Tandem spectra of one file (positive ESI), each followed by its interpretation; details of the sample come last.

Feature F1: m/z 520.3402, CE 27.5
184.0734 100 C5H15NO4P+
86.0971 29 C5H12N+
125.0000 21 C2H6O4P+
60.0816 6 C3H10N+
71.0738 3
98.9847 3
104.1075 3
520.3401 3 C26H51NO7P+ (precursor)
-> Lipid: LPC 18:2 (C26H50NO7P, [M+H]+).

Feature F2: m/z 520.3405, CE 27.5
184.0735 100 C5H15NO4P+
104.1075 91 C5H14NO+
86.0971 52 C5H12N+
520.3400 32 C26H51NO7P+ (precursor)
125.0001 31 C2H6O4P+
60.0817 17 C3H10N+
502.3291 8 C26H49NO6P+
71.0738 7
98.9848 4
81.0708 3
67.0551 3
-> Lipid: LPC 18:2 (C26H50NO7P, [M+H]+).

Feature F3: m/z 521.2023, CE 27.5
131.0493 100 C9H7O+
103.0547 55 C8H7+
163.0754 29 C10H11O2+
161.0597 16 C10H9O2+
105.0703 7 C8H9+
133.0648 6 C9H9O+
137.0597 5 C8H9O2+
70.0659 5
-> The ion is C26H33O11+. Confidence 1.00.

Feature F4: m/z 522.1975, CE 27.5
257.1172 100 C16H17O3+
239.1066 10 C16H15O2+
281.1171 10 C18H17O3+
225.0909 8 C15H13O2+
85.0290 8 C4H5O2+
211.1118 7 C15H15O+
267.1016 6 C17H15O3+
242.0938 6
127.0392 5 C6H7O3+
226.0987 4
224.0834 4
323.1280 4
145.0495 3
179.0854 3
-> Likely formula C25H28O11 ([M+NH4]+, ion C25H32NO11+). Likely class: Phenanthrenes and derivatives. Confidence 1.00.

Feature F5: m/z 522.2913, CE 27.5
119.0859 100 C9H11+
81.0706 90 C6H9+
135.1169 73 C10H15+
109.1016 66 C8H13+
105.0703 63 C8H9+
203.1798 62 C15H23+
221.1899 57 C15H25O+
211.1690 52 C13H23O2+
95.0861 51 C7H11+
107.0861 46 C8H11+
133.1012 44 C10H13+
93.0705 43 C7H9+
239.1646 43 C14H23O3+
193.1587 40 C13H21O+
-> The ion is C24H44NO11+. Confidence 0.95.

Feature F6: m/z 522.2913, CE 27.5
81.0706 100 C6H9+
135.1170 100 C10H15+
119.0858 86 C9H11+
203.1796 83 C15H23+
221.1900 70 C15H25O+
107.0860 54 C8H11+
105.0703 45 C8H9+
109.1016 42 C8H13+
93.0704 42 C7H9+
133.1012 39 C10H13+
127.1119 26 C8H15O+
95.0861 26 C7H11+
147.1169 25 C11H15+
79.0550 25 C6H7+
-> Likely formula C24H40O11 ([M+NH4]+, ion C24H44NO11+). Confidence 0.94.

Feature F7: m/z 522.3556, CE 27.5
184.0734 100 C5H15NO4P+
86.0970 29 C5H12N+
125.0000 21 C2H6O4P+
60.0816 6 C3H10N+
98.9846 3
71.0737 3
104.1074 3
522.3559 3 C26H53NO7P+ (precursor)
-> [M+H]+ of LPC 18:1, C26H52NO7P (rule-based lipid annotation). The chain is known only by its carbons and double bonds.

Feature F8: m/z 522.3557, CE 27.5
104.1074 100 C5H14NO+
184.0734 100 C5H15NO4P+
86.0971 49 C5H12N+
522.3553 38 C26H53NO7P+ (precursor)
125.0000 28 C2H6O4P+
60.0816 17 C3H10N+
504.3448 9 C26H51NO6P+
71.0738 6
98.9848 3
69.0707 2
-> Fragments are those of a lysophosphatidylcholine. Mass fits LPC 18:1, C26H52NO7P, as [M+H]+. The chain is known only by its carbons and double bonds.

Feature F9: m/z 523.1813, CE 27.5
85.0291 100 C4H5O2+
275.1280 97 C16H19O4+
165.0912 96 C10H13O2+
137.0598 82 C8H9O2+
365.1387 73 C22H21O5+
299.1278 67 C18H19O4+
127.0392 62 C6H7O3+
287.1279 59 C17H19O4+
383.1488 58 C22H23O6+
81.0342 52 C5H5O+
151.0754 51 C9H11O2+
69.0343 48 C4H5O+
317.1385 46 C18H21O5+
109.0288 44 C6H5O2+
-> Likely formula C25H30O12 ([M+H]+, ion C25H31O12+). Likely class: Stilbenes. Confidence 0.99.

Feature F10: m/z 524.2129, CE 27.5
121.0650 100 C8H9O+
85.0290 81 C4H5O2+
349.1436 71 C22H21O4+
259.1329 65 C16H19O3+
367.1539 60 C22H23O5+
127.0391 58 C6H7O3+
271.1328 56 C17H19O3+
165.0911 52 C10H13O2+
81.0341 49 C5H5O+
301.1436 47 C18H21O4+
109.0287 41 C6H5O2+
87.0083 39 C3H3O3+
69.0342 38 C4H5O+
107.0495 35 C7H7O+
-> Likely formula C25H30O11 ([M+NH4]+, ion C25H34NO11+). Likely class: Stilbenes. Confidence 0.95.

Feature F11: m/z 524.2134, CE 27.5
151.0755 100 C9H11O2+
259.1330 83 C16H19O3+
135.0806 81 C9H11O+
105.0704 21 C8H9+
283.1328 17 C18H19O3+
325.1435 15 C20H21O4+
85.0290 10 C4H5O2+
349.1439 9 C22H21O4+
121.0651 9 C8H9O+
367.1546 8 C22H23O5+
175.0754 8 C11H11O2+
241.1224 8 C16H17O2+
123.0809 6 C8H11O+
133.0647 6 C9H9O+
-> Likely formula C25H30O11 ([M+NH4]+, ion C25H34NO11+). Likely class: Stilbenes. Confidence 0.98.
Candidates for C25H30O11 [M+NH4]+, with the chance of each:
- COc1cccc(CCc2cc(OC)cc(OC3OC(COC(=O)CC(=O)O)C(O)C(O)C3O)c2)c1 (in silico), p=0.21
- none of these, p=0.79

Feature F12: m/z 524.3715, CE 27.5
104.1074 100 C5H14NO+
184.0734 96 C5H15NO4P+
86.0971 48 C5H12N+
524.3711 35 C26H55NO7P+ (precursor)
125.0000 28 C2H6O4P+
60.0816 16 C3H10N+
506.3587 8
71.0738 6
57.0708 3
98.9847 3
71.0863 2
-> lysophosphatidylcholine; LPC 18:0; C26H54NO7P; [M+H]+. Branching and the place of the chain on the backbone are not determined.

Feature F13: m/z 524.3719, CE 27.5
184.0735 100 C5H15NO4P+
86.0971 26 C5H12N+
125.0001 19 C2H6O4P+
60.0817 7 C3H10N+
524.3734 4 C26H55NO7P+ (precursor)
104.1075 3
71.0736 3
-> Level 3: LPC 18:0 | C26H54NO7P | [M+H]+. The spectrum gives chain length, not branching or attachment site.

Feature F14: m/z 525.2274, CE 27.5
135.0805 100 C9H11O+
105.0703 26 C8H9+
359.1276 25 C23H19O4+
493.2010 24 C32H29O5+
269.1172 23 C17H17O3+
525.2275 20 C33H33O6+ (precursor)
255.1015 16 C16H15O3+
121.0650 11 C8H9O+
372.1355 10 C24H20O4+•
256.1092 10
161.0597 9 C10H9O2+
385.1431 9 C25H21O4+
145.0648 7 C10H9O+
79.0549 7 C6H7+
-> Level 4: C33H33O6+.

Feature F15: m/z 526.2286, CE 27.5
105.0703 100 C8H9+
215.1067 70 C14H15O2+
115.0393 46 C5H7O3+
133.0497 44 C5H9O4+
69.0343 42 C4H5O+
137.0598 36 C8H9O2+
97.0289 32 C5H5O2+
85.0290 31 C4H5O2+
257.1172 28 C16H17O3+
87.0447 24 C4H7O2+
311.1275 23
239.1067 20 C16H15O2+
91.0546 17 C7H7+
293.1170 14
-> Likely formula C25H32O11 ([M+NH4]+, ion C25H36NO11+). Likely class: Stilbenes. Confidence 0.97.

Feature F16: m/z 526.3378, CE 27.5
79.0550 100 C6H7+
491.3024 91 C28H43O7+
473.2908 84 C28H41O6+
281.1754 77 C16H25O4+
67.0551 75 C5H7+
93.0704 74 C7H9+
81.0707 69 C6H9+
91.0547 67 C7H7+
81.0342 67 C5H5O+
105.0703 61 C8H9+
95.0498 57 C6H7O+
267.1588 56 C15H23O4+
285.1694 54 C15H25O5+
211.1333 51 C12H19O3+
-> Likely formula C28H44O8 ([M+NH4]+, ion C28H48NO8+). Confidence 0.99.

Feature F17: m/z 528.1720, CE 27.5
181.0496 100 C9H9O4+
199.0603 6 C9H11O5+
140.0469 6
81.0342 6 C5H5O+
325.0917 6 C15H17O8+
70.0660 5
343.1028 5 C15H19O9+
85.0291 5 C4H5O2+
171.0654 4
153.0546 4
65.0395 3
67.0550 3
69.0344 3
336.1284 3
-> The ion is C23H30NO13+. Likely class: Tannins. Confidence 1.00.

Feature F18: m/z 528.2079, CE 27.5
245.1173 100 C15H17O3+
91.0548 38 C7H7+
203.1066 33 C13H15O2+
85.0290 16 C4H5O2+
263.1280 13 C15H19O4+
127.0391 12 C6H7O3+
109.0288 10 C6H5O2+
97.0289 10 C5H5O2+
81.0342 9 C5H5O+
105.0703 7 C8H9+
87.0083 7 C3H3O3+
69.0343 6 C4H5O+
199.1117 6 C14H15O+
229.1224 6 C15H17O2+
-> Likely formula C24H30O12 ([M+NH4]+, ion C24H34NO12+). Confidence 0.93.

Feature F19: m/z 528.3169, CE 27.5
285.1698 100 C15H25O5+
493.2806 84 C27H41O8+
227.1279 83 C12H19O4+
283.1541 74 C15H23O5+
163.1120 63 C11H15O+
135.1170 56 C10H15+
81.0343 56 C5H5O+
211.1333 53 C12H19O3+
93.0705 51 C7H9+
95.0861 48 C7H11+
79.0550 44 C6H7+
81.0706 43 C6H9+
91.0549 41 C7H7+
193.1227 38 C12H17O2+
-> Likely formula C27H42O9 ([M+NH4]+, ion C27H46NO9+). Confidence 0.93.

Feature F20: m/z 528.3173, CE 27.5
283.1540 100 C15H23O5+
493.2799 89 C27H41O8+
211.1330 82 C12H19O3+
285.1698 60 C15H25O5+
81.0342 58 C5H5O+
193.1223 41 C12H17O2+
81.0705 36 C6H9+
79.0549 35 C6H7+
91.0548 34 C7H7+
93.0704 33 C7H9+
55.0551 28 C4H7+
67.0551 26 C5H7+
105.0704 26 C8H9+
83.0499 25 C5H7O+
-> Likely formula C27H42O9 ([M+NH4]+, ion C27H46NO9+). Confidence 0.93.

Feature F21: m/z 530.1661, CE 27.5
177.0546 100 C10H9O3+
145.0284 41 C9H5O2+
146.0600 18 C9H8NO+
117.0338 17 C8H5O+
192.0655 7 C10H10NO3+
149.0599 6 C9H9O2+
321.0966 6 C16H17O7+
89.0391 5 C7H5+
339.1072 4 C16H19O8+
81.0341 3
-> The ion is C26H28NO11+. Confidence 0.94.

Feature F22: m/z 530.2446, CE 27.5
115.0393 100 C5H7O3+
85.0291 96 C4H5O2+
145.0496 58 C6H9O4+
277.0917 54 C11H17O8+
127.0391 54 C6H7O3+
133.0497 50 C5H9O4+
97.0289 33 C5H5O2+
69.0343 29 C4H5O+
87.0447 22 C4H7O2+
81.0342 17 C5H5O+
259.0815 17 C11H15O7+
109.0288 16 C6H5O2+
163.0601 13 C6H11O5+
241.0703 8 C11H13O6+
-> Likely formula C21H36O14 ([M+NH4]+, ion C21H40NO14+). Confidence 0.99.

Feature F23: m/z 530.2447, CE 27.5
115.0393 100 C5H7O3+
85.0291 99 C4H5O2+
145.0495 59 C6H9O4+
127.0391 58 C6H7O3+
277.0919 57 C11H17O8+
133.0497 52 C5H9O4+
97.0289 40 C5H5O2+
69.0343 32 C4H5O+
87.0446 25 C4H7O2+
81.0342 20 C5H5O+
109.0288 19 C6H5O2+
259.0812 18 C11H15O7+
530.2390 14 C21H40NO14+ (precursor)
163.0601 13 C6H11O5+
-> Likely formula C21H36O14 ([M+NH4]+, ion C21H40NO14+). Confidence 0.99.

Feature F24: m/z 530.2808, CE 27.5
153.1275 100 C10H17O+
85.0291 72 C4H5O2+
145.0496 49 C6H9O4+
163.0602 31 C6H11O5+
135.1170 23 C10H15+
81.0706 23 C6H9+
127.0393 21 C6H7O3+
71.0500 18 C4H7O+
97.0290 16 C5H5O2+
93.0705 14 C7H9+
107.0860 11 C8H11+
69.0343 10 C4H5O+
325.1131 9 C12H21O10+
109.0287 6 C6H5O2+
-> Likely formula C22H40O13 ([M+NH4]+, ion C22H44NO13+). Confidence 1.00.

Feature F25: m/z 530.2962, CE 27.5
259.2058 100 C18H27O+
333.2058 98 C20H29O4+
287.2005 59 C19H27O2+
241.1951 35 C18H25+
351.2164 24 C20H31O5+
105.0703 11 C8H9+
213.1637 9 C16H21+
95.0860 7 C7H11+
185.1328 7 C14H17+
305.2114 6 C19H29O3+
159.1167 5 C12H15+
145.1013 5 C11H13+
157.1015 5 C12H13+
199.1482 4 C15H19+
-> Likely formula C26H40O10 ([M+NH4]+, ion C26H44NO10+). Confidence 0.99.

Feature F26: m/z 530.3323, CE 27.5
211.1329 100 C12H19O3+
285.1696 87 C15H25O5+
81.0342 71 C5H5O+
193.1224 57 C12H17O2+
495.2950 55 C27H43O8+
91.0547 34 C7H7+
81.0705 32 C6H9+
95.0496 31 C6H7O+
79.0549 28 C6H7+
85.0290 27 C4H5O2+
105.0704 27 C8H9+
267.1590 26 C15H23O4+
67.0550 26 C5H7+
83.0861 25 C6H11+
-> Likely formula C27H44O9 ([M+NH4]+, ion C27H48NO9+). Confidence 0.97.

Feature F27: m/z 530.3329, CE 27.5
211.1329 100 C12H19O3+
285.1696 92 C15H25O5+
81.0342 80 C5H5O+
193.1225 66 C12H17O2+
91.0548 43 C7H7+
495.2953 37 C27H43O8+
81.0706 34 C6H9+
95.0497 32 C6H7O+
79.0549 32 C6H7+
105.0703 31 C8H9+
67.0551 29 C5H7+
85.0291 29 C4H5O2+
83.0862 26 C6H11+
267.1591 25 C15H23O4+
-> Likely formula C27H44O9 ([M+NH4]+, ion C27H48NO9+). Confidence 0.97.

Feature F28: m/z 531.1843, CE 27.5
531.1841 100 C25H32NaO11+ (precursor)
487.1942 22 C24H32NaO9+
289.0530 21 C9H14NaO9+
445.1829 11 C22H30NaO8+
283.1296 3 C16H20NaO3+
245.0638 1 C8H14NaO7+
469.1853 1
488.1983 1
227.0532 1 C8H12NaO6+
83.0109 1
382.2927 1
89.0830 1
175.0393 1
396.1421 1
-> Likely formula C25H32O11 ([M+Na]+, ion C25H32NaO11+). Confidence 0.97.
Candidates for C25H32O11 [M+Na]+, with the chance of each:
- C=C1CCC2C(=CC)C(=O)OC2C2C(=C)C(OC3OC(COC(=O)CC(=O)O)C(O)C(O)C3O)CC12 (in silico), p=0.07
- C=C1CC(C)C2C(=C)C(=O)OC2C2C(=C)C(OC3OC(COC(=O)CC(=O)O)C(O)C(O)C3O)CC12 (in silico), p=0.03
- none of these, p=0.90

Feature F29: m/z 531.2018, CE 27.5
531.2011 100 C31H31O8+ (precursor)
165.0912 32 C10H13O2+
107.0496 23 C7H7O+
151.0754 22 C9H11O2+
105.0703 13 C8H9+
121.0651 11 C8H9O+
393.1328 8 C23H21O6+
79.0550 7 C6H7+
103.0547 6 C8H7+
471.1802 6 C29H27O6+
91.0548 6 C7H7+
503.2056 6 C30H31O7+
135.0807 5 C9H11O+
499.1749 5 C30H27O7+
-> Level 4: C31H31O8+.

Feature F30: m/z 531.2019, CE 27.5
531.2003 100 C31H31O8+ (precursor)
107.0496 40 C7H7O+
165.0911 31 C10H13O2+
151.0754 27 C9H11O2+
513.1906 22 C31H29O7+
105.0703 11 C8H9+
79.0549 9 C6H7+
121.0651 9 C8H9O+
91.0548 9 C7H7+
179.1067 8 C11H15O2+
151.0393 7 C8H7O3+
203.0702 6 C12H11O3+
103.0546 5 C8H7+
95.0498 5 C6H7O+
-> Precursor ion composition C31H31O8+; no structure assigned.

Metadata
Source given for the study: Stemona japonica
Instrument: Q Exactive
Dataset: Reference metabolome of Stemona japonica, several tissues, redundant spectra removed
